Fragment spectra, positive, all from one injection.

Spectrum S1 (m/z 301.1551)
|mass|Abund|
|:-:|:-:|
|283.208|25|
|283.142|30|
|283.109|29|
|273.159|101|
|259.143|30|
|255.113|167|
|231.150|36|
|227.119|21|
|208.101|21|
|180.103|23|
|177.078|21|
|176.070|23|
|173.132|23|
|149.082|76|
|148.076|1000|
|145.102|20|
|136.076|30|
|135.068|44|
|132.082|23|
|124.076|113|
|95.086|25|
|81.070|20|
The ion is C17H21N2O3+. Confidence 1.00. RT = 210 s.
Peaks: m/z 255.113 C15H15N2O2+ | m/z 148.076 C9H10NO+ | m/z 124.076 C7H10NO+

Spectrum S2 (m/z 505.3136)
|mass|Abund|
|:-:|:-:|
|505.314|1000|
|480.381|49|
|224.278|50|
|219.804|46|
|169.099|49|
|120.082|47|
Unknown. RT = 211 s

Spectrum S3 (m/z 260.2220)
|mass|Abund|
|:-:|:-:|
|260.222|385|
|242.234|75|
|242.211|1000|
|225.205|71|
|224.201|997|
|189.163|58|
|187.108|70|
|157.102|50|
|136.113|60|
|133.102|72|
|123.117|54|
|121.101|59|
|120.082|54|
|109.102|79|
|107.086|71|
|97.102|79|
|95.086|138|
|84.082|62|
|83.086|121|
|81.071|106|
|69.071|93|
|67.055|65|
Ion C14H30NO3+, likely [M+H]+ of C14H29NO3; structure open. Confidence 0.97. RT = 212 s.
Peaks: m/z 260.222 C14H30NO3+ (precursor) | m/z 242.211 C14H28NO2+ | m/z 224.201 C14H26NO+ | m/z 189.163 C14H21+ | m/z 136.113 C9H14N+ | m/z 133.102 C10H13+ | m/z 123.117 C9H15+ | m/z 121.101 C9H13+ | m/z 120.082 C8H10N+ | m/z 109.102 C8H13+ | m/z 107.086 C8H11+ | m/z 97.102 C7H13+ | m/z 95.086 C7H11+ | m/z 84.082 C5H10N+ | m/z 83.086 C6H11+ | m/z 81.071 C6H9+ | m/z 69.071 C5H9+ | m/z 67.055 C5H7+

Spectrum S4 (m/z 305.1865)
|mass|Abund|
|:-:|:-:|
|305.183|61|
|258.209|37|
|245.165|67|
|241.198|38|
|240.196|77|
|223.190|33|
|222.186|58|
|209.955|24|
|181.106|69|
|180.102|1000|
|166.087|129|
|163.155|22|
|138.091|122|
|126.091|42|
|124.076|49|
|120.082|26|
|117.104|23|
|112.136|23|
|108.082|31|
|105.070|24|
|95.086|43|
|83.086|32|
The ion is C17H25N2O3+. Confidence 0.98. RT = 213 s.
Peaks: m/z 305.183 C17H25N2O3+ (precursor) | m/z 245.165 C15H21N2O+ | m/z 222.186 C14H24NO+ | m/z 180.102 C10H14NO2+ | m/z 166.087 C9H12NO2+ | m/z 138.091 C8H12NO+ | m/z 126.091 C7H12NO+ | m/z 124.076 C7H10NO+ | m/z 95.086 C7H11+

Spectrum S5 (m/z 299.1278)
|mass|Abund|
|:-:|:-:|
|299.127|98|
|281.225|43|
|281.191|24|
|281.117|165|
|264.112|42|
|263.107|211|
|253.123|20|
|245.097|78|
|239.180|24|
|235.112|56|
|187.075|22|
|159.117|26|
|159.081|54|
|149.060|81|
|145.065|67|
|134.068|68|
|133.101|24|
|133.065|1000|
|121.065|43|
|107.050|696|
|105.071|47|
[M+H]+, C18H18O4, O=C1OCC(Cc2cccc(O)c2)C1Cc1cccc(O)c1, Enterolactone [level 2]. RT = 215 s.
Peaks: m/z 299.127 C18H19O4+ (precursor) | m/z 281.117 C18H17O3+ | m/z 263.107 C18H15O2+ | m/z 253.123 C17H17O2+ | m/z 245.097 C18H13O+ | m/z 235.112 C17H15O+ | m/z 187.075 C12H11O2+ | m/z 159.081 C11H11O+ | m/z 149.060 C9H9O2+ | m/z 145.065 C10H9O+ | m/z 133.065 C9H9O+ | m/z 121.065 C8H9O+ | m/z 107.050 C7H7O+ from *Cc1cccc(O)c1 | m/z 105.071 C8H9+

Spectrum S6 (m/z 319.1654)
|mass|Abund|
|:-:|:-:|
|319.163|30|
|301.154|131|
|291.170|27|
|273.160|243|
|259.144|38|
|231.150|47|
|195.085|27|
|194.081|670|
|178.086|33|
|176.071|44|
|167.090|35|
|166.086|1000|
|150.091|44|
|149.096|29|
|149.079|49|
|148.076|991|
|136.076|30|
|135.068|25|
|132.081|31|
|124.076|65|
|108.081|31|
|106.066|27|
Ion C17H23N2O4+, likely [M+H]+ of C17H22N2O4; structure open. Confidence 0.86. RT = 216 s.
Peaks: m/z 319.163 C17H23N2O4+ (precursor) | m/z 273.160 C16H21N2O2+ | m/z 231.150 C14H19N2O+ | m/z 194.081 C10H12NO3+ | m/z 176.071 C10H10NO2+ | m/z 166.086 C9H12NO2+ | m/z 150.091 C9H12NO+ | m/z 148.076 C9H10NO+ | m/z 124.076 C7H10NO+

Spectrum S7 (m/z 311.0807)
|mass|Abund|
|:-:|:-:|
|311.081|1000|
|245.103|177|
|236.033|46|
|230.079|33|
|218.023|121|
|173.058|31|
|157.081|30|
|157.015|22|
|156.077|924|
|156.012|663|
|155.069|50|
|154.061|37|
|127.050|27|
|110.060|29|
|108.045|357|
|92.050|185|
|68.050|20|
[M+H]+ of Sulfadimethoxine (C12H14N4O4S); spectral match. Nc1ccc(S(=O)(=O)Nc2cc(OC)nc(OC)n2)cc1 Could also be Sulfadoxine (COc1ncnc(NS(=O)(=O)c2ccc(N)cc2)c1OC). RT = 217 s.
Peaks: m/z 311.081 C12H15N4O4S+ (precursor) | m/z 245.103 C12H13N4O2+ | m/z 218.023 C6H8N3O4S+ | m/z 156.077 C6H10N3O2+ | m/z 156.012 C6H6NO2S+ | m/z 154.061 C6H8N3O2+ | m/z 127.050 C5H7N2O2+ | m/z 110.060 C6H8NO+ | m/z 108.045 C6H6NO+ | m/z 92.050 C6H6N+

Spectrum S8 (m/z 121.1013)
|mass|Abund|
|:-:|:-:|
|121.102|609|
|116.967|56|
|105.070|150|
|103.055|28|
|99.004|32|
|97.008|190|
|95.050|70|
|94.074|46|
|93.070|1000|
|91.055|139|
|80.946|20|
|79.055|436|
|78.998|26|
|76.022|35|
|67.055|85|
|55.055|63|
The ion is C9H13+. Possibly formed in the source. Confidence 1.00. RT = 218 s.
Peaks: m/z 121.102 C9H13+ (precursor) | m/z 105.070 C8H9+ | m/z 93.070 C7H9+ | m/z 91.055 C7H7+ | m/z 79.055 C6H7+ | m/z 67.055 C5H7+ | m/z 55.055 C4H7+

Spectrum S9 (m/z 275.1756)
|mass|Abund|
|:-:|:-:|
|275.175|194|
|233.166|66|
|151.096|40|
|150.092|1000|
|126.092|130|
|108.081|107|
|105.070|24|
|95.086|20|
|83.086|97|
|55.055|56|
Ion C16H23N2O2+, likely [M+H]+ of C16H22N2O2; structure open. Confidence 0.72. RT = 218 s.
Peaks: m/z 275.175 C16H23N2O2+ (precursor) | m/z 233.166 C14H21N2O+ | m/z 150.092 C9H12NO+ | m/z 126.092 C7H12NO+ | m/z 108.081 C7H10N+ | m/z 83.086 C6H11+ | m/z 55.055 C4H7+

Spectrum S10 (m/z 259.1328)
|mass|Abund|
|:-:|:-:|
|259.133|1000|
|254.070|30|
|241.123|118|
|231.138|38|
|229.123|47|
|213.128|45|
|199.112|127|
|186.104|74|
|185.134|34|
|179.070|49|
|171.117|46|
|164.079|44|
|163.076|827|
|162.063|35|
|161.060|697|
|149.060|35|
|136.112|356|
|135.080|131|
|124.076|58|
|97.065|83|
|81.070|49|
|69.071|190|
The ion is C16H19O3+. Confidence 1.00. RT = 220 s.
Peaks: m/z 259.133 C16H19O3+ (precursor) | m/z 241.123 C16H17O2+ | m/z 231.138 C15H19O2+ | m/z 229.123 C15H17O2+ | m/z 213.128 C15H17O+ | m/z 199.112 C14H15O+ | m/z 185.134 C14H17+ | m/z 179.070 C10H11O3+ | m/z 171.117 C13H15+ | m/z 163.076 C10H11O2+ | m/z 161.060 C10H9O2+ | m/z 149.060 C9H9O2+ | m/z 135.080 C9H11O+ | m/z 97.065 C6H9O+ | m/z 81.070 C6H9+ | m/z 69.071 C5H9+

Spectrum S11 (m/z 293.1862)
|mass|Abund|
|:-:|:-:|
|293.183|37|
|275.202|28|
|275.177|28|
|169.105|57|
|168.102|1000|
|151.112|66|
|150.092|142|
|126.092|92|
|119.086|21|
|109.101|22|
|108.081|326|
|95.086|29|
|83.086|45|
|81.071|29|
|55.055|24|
The ion is C16H25N2O3+. Confidence 0.98. RT = 220 s.
Peaks: m/z 168.102 C9H14NO2+ | m/z 151.112 C10H15O+ | m/z 150.092 C9H12NO+ | m/z 126.092 C7H12NO+ | m/z 108.081 C7H10N+ | m/z 83.086 C6H11+

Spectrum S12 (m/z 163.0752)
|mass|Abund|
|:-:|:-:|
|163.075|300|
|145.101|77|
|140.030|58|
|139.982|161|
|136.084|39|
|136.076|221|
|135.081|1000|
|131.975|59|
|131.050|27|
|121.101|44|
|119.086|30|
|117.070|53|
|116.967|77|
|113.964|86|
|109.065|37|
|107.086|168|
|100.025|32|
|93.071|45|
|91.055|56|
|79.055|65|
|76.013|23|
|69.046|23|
The ion is C10H11O2+. Confidence 1.00. RT = 221 s.
Peaks: m/z 163.075 C10H11O2+ (precursor) | m/z 135.081 C9H11O+ | m/z 117.070 C9H9+ | m/z 107.086 C8H11+ | m/z 93.071 C7H9+ | m/z 91.055 C7H7+ | m/z 79.055 C6H7+

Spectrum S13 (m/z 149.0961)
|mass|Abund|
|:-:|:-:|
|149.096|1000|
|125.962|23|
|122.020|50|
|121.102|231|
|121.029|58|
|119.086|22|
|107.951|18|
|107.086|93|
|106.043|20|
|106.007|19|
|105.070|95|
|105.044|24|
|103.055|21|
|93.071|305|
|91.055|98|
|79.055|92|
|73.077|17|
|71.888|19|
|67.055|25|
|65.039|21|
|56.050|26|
The ion is C10H13O+. Confidence 1.00. RT = 223 s.
Possible structures for C10H12O [M+H]+ (probability): Mesitaldehyde, Cc1cc(C)c(C=O)c(C)c1 0.05 | Cuminaldehyde, CC(C)c1ccc(C=O)cc1 0.03 | 2,4,5-trimethylbenzaldehyde, Cc1cc(C)c(C=O)cc1C 0.03 | something else 0.89
Peaks: m/z 149.096 C10H13O+ (precursor) | m/z 121.102 C9H13+ | m/z 119.086 C9H11+ | m/z 107.086 C8H11+ | m/z 105.070 C8H9+ | m/z 103.055 C8H7+ | m/z 93.071 C7H9+ | m/z 91.055 C7H7+ | m/z 79.055 C6H7+ | m/z 67.055 C5H7+ | m/z 65.039 C5H5+

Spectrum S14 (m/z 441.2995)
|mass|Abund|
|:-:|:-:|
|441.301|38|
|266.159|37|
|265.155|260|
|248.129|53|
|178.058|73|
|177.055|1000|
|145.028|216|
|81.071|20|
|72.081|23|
No confident match or formula. RT = 226 s

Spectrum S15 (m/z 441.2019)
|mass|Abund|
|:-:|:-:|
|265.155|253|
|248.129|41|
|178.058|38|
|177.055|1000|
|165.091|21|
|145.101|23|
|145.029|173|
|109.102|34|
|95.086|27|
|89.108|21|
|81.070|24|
Diferuloyl putrescine, COc1cc(C=CC(=O)NCCCCNC(=O)C=Cc2ccc(O)c(OC)c2)ccc1O; C24H28N2O6, [M+H]+. No standard was run. Likely class: Cinnamic acids and derivatives. Confidence 0.94. RT = 227 s.
Possible structures for C24H28N2O6 [M+H]+ (probability): Diferuloyl putrescine, COc1cc(C=CC(=O)NCCCCNC(=O)C=Cc2ccc(O)c(OC)c2)ccc1O 0.94 | something else 0.06
Peaks: m/z 265.155 C14H21N2O3+ from *NCCCCNC(=O)C=Cc1ccc(O)c(OC)c1 | m/z 248.129 C14H18NO3+ from *CCCCNC(=O)C=Cc1ccc(O)c(OC)c1 | m/z 177.055 C10H9O3+ feruloyl acylium | m/z 145.029 C9H5O2+

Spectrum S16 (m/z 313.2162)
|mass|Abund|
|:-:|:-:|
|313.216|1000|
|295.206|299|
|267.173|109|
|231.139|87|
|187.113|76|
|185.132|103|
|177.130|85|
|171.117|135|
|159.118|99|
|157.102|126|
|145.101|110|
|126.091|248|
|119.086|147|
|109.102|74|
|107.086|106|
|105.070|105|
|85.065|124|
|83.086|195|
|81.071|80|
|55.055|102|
The ion is C21H29O2+. Confidence 1.00. RT = 229 s.
Possible structures (probability): Bezisterim, C#CC1(O)CCC2C3C(O)C=C4CC(O)CCC4(C)C3CCC21C as [M+H-H2O]+ 0.15 | Alfadolone, CC12CC(=O)C3C(CCC4CC(O)CCC43C)C1CCC2C(=O)CO as [M+H-2H2O]+ 0.09 | CC(=O)C1(O)CCC2C3CCC4CC(O)CCC4(C)C3C(=O)CC21C as [M+H-2H2O]+ 0.05 | something else 0.71
Peaks: m/z 313.216 C21H29O2+ (precursor) | m/z 295.206 C21H27O+ | m/z 231.139 C15H19O2+ | m/z 187.113 C13H15O+ | m/z 185.132 C14H17+ | m/z 171.117 C13H15+ | m/z 159.118 C12H15+ | m/z 157.102 C12H13+ | m/z 145.101 C11H13+ | m/z 119.086 C9H11+ | m/z 109.102 C8H13+ | m/z 107.086 C8H11+ | m/z 105.070 C8H9+ | m/z 85.065 C5H9O+ | m/z 83.086 C6H11+ | m/z 81.071 C6H9+ | m/z 55.055 C4H7+

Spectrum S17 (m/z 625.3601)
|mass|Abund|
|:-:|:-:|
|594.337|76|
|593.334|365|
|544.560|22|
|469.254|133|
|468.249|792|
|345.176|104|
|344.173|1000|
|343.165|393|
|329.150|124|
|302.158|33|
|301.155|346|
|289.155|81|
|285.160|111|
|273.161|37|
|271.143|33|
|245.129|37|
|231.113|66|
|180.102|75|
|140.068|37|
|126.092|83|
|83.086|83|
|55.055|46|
Ion C34H49N4O7+, likely [M+H]+ of C34H48N4O7; structure open. Likely class: Tetrapyrroles and derivatives. Confidence 0.98. RT = 230 s.
Peaks: m/z 593.334 C33H45N4O6+ | m/z 468.249 C26H34N3O5+ | m/z 344.173 C19H24N2O4+• | m/z 343.165 C19H23N2O4+ | m/z 329.150 C18H21N2O4+ | m/z 301.155 C17H21N2O3+ | m/z 289.155 C16H21N2O3+ | m/z 285.160 C17H21N2O2+ | m/z 231.113 C13H15N2O2+ | m/z 180.102 C10H14NO2+ | m/z 126.092 C7H12NO+ | m/z 83.086 C6H11+ | m/z 55.055 C4H7+

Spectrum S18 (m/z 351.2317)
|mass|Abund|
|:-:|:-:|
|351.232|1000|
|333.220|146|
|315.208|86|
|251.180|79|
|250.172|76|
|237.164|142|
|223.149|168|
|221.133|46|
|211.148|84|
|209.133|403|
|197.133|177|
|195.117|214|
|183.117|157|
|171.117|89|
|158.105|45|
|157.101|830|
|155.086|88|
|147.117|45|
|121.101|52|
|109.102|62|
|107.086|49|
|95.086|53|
The ion is C24H31O2+. Confidence 0.96. RT = 231 s.
Peaks: m/z 351.232 C24H31O2+ (precursor) | m/z 251.180 C19H23+ | m/z 237.164 C18H21+ | m/z 223.149 C17H19+ | m/z 221.133 C17H17+ | m/z 211.148 C16H19+ | m/z 209.133 C16H17+ | m/z 197.133 C15H17+ | m/z 195.117 C15H15+ | m/z 183.117 C14H15+ | m/z 171.117 C13H15+ | m/z 157.101 C12H13+ | m/z 155.086 C12H11+ | m/z 147.117 C11H15+ | m/z 121.101 C9H13+ | m/z 109.102 C8H13+ | m/z 107.086 C8H11+ | m/z 95.086 C7H11+

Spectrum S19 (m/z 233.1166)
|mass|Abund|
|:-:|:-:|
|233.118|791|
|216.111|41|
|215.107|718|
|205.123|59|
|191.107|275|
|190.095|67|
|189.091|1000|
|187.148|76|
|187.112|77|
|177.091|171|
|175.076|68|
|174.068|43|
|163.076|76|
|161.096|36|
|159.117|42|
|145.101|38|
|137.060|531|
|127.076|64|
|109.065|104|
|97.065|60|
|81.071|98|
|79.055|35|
The ion is C14H17O3+. Confidence 1.00. RT = 232 s.
Peaks: m/z 233.118 C14H17O3+ (precursor) | m/z 215.107 C14H15O2+ | m/z 205.123 C13H17O2+ | m/z 191.107 C12H15O2+ | m/z 189.091 C12H13O2+ | m/z 187.112 C13H15O+ | m/z 177.091 C11H13O2+ | m/z 175.076 C11H11O2+ | m/z 163.076 C10H11O2+ | m/z 159.117 C12H15+ | m/z 137.060 C8H9O2+ | m/z 127.076 C7H11O2+ | m/z 109.065 C7H9O+ | m/z 97.065 C6H9O+ | m/z 81.071 C6H9+

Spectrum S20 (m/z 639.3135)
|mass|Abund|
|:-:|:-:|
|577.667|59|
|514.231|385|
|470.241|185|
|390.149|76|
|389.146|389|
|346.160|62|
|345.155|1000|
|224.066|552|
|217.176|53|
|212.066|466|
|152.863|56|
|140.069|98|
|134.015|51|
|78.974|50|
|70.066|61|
No annotation. RT = 233 s

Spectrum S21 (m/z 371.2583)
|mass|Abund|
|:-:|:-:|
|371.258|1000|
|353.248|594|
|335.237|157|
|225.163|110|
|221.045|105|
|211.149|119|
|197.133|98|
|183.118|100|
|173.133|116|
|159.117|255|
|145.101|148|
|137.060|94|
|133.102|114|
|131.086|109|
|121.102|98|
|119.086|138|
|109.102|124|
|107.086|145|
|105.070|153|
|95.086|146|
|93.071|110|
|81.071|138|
Ion C24H35O3+, likely [M+H-2H2O]+ of C24H38O5; structure open. Likely class: Steroids and steroid derivatives. Confidence 0.76. RT = 233 s.
Possible structures for C24H38O5 [M+H-2H2O]+ (probability): CC(CCC(=O)O)C1CCC2C3C(=CC(O)C12C)C1(C)CCC(O)CC1CC3O 0.12 | CC(CCC(=O)O)C1CCC2C3C(=O)C(O)C4CC(O)CCC4(C)C3CCC12C 0.10 | CC(CCC(=O)O)C1CCC2C3C(O)C=C4CC(O)CCC4(C)C3C(O)CC12C 0.03 | something else 0.75
Peaks: m/z 371.258 C24H35O3+ (precursor) | m/z 353.248 C24H33O2+ | m/z 335.237 C24H31O+ | m/z 225.163 C17H21+ | m/z 211.149 C16H19+ | m/z 197.133 C15H17+ | m/z 183.118 C14H15+ | m/z 173.133 C13H17+ | m/z 159.117 C12H15+ | m/z 145.101 C11H13+ | m/z 137.060 C8H9O2+ | m/z 133.102 C10H13+ | m/z 131.086 C10H11+ | m/z 121.102 C9H13+ | m/z 119.086 C9H11+ | m/z 109.102 C8H13+ | m/z 107.086 C8H11+ | m/z 105.070 C8H9+ | m/z 95.086 C7H11+ | m/z 93.071 C7H9+ | m/z 81.071 C6H9+

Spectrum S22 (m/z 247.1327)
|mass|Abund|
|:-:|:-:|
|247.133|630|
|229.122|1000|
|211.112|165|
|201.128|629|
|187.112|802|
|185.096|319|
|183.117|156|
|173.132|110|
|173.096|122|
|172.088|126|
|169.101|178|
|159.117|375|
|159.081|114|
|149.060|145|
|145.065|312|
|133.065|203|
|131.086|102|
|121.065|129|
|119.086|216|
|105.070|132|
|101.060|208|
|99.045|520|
The ion is C15H19O3+. Confidence 1.00. RT = 236 s.
Peaks: m/z 247.133 C15H19O3+ (precursor) | m/z 229.122 C15H17O2+ | m/z 211.112 C15H15O+ | m/z 201.128 C14H17O+ | m/z 187.112 C13H15O+ | m/z 185.096 C13H13O+ | m/z 183.117 C14H15+ | m/z 173.132 C13H17+ | m/z 173.096 C12H13O+ | m/z 172.088 C12H12O+• | m/z 169.101 C13H13+ | m/z 159.117 C12H15+ | m/z 159.081 C11H11O+ | m/z 149.060 C9H9O2+ | m/z 145.065 C10H9O+ | m/z 133.065 C9H9O+ | m/z 131.086 C10H11+ | m/z 121.065 C8H9O+ | m/z 119.086 C9H11+ | m/z 105.070 C8H9+ | m/z 101.060 C5H9O2+ | m/z 99.045 C5H7O2+

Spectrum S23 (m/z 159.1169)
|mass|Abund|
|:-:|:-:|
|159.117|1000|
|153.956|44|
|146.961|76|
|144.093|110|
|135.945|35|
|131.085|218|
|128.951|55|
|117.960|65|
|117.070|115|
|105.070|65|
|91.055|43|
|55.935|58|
The ion is C12H15+. Confidence 1.00. RT = 237 s.
Possible structures for C12H16O [M+H-H2O]+ (probability): 4,6-dimethyl-1,2,3,4-tetrahydronaphthalen-1-ol, Cc1ccc2c(c1)C(C)CCC2O 0.09 | 1,6-dimethyl-3,4-dihydro-2H-naphthalen-1-ol, Cc1ccc2c(c1)CCCC2(C)O 0.09 | 4,5-dimethyl-1,2,3,4-tetrahydronaphthalen-1-ol, Cc1cccc2c1C(C)CCC2O 0.05 | 2,2,5-trimethyl-1,3-dihydroinden-1-ol, Cc1ccc2c(c1)CC(C)(C)C2O 0.03 | something else 0.74
Peaks: m/z 159.117 C12H15+ (precursor) | m/z 144.093 C11H12+• | m/z 131.085 C10H11+ | m/z 117.070 C9H9+ | m/z 105.070 C8H9+ | m/z 91.055 C7H7+

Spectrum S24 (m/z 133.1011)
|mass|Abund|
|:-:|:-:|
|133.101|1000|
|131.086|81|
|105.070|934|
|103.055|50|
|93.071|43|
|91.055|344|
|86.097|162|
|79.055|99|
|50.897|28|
Level 4: C10H13+. RT = 237 s.
Peaks: m/z 133.101 C10H13+ (precursor) | m/z 105.070 C8H9+ | m/z 103.055 C8H7+ | m/z 93.071 C7H9+ | m/z 91.055 C7H7+ | m/z 79.055 C6H7+

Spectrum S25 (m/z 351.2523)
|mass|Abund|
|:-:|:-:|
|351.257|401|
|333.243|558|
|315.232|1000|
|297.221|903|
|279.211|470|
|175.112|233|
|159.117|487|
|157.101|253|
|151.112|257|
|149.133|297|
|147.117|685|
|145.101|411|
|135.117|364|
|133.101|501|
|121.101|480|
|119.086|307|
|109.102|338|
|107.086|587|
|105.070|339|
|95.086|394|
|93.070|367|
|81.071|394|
Ion C21H35O4+, likely [M+H]+ of C21H34O4; structure open. Confidence 0.95. RT = 237 s.
Possible structures for C21H34O4 [M+H]+ (probability): 3alpha,20alpha,21-Trihydroxy-5beta-pregnane-11-one, CC12CC(=O)C3C(CCC4CC(O)CCC43C)C1CCC2C(O)CO 0.30 | Pregnanetriolone, CC(O)C1(O)CCC2C3CCC4CC(O)CCC4(C)C3C(=O)CC21C 0.07 | something else 0.63
Peaks: m/z 351.257 C21H35O4+ (precursor) | m/z 333.243 C21H33O3+ | m/z 315.232 C21H31O2+ | m/z 297.221 C21H29O+ | m/z 279.211 C21H27+ | m/z 175.112 C12H15O+ | m/z 159.117 C12H15+ | m/z 157.101 C12H13+ | m/z 151.112 C10H15O+ | m/z 149.133 C11H17+ | m/z 147.117 C11H15+ | m/z 145.101 C11H13+ | m/z 135.117 C10H15+ | m/z 133.101 C10H13+ | m/z 121.101 C9H13+ | m/z 119.086 C9H11+ | m/z 109.102 C8H13+ | m/z 107.086 C8H11+ | m/z 105.070 C8H9+ | m/z 95.086 C7H11+ | m/z 93.070 C7H9+ | m/z 81.071 C6H9+

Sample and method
Source: Rattus norvegicus
Instrument: Q Exactive
Time: time point 4
Strain: Sprague Dawley
Extract: methanol-water methanol-water (1:1)
Latitude and longitude as deposited: 42.06 N, 87.67 W
Material: feces
Sleep: ad libitum
Method: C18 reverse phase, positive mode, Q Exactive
Treatment: prebiotic diet (GOS and polydextrose)
Data set: ONR Primary - Stool and Plasma
Accession: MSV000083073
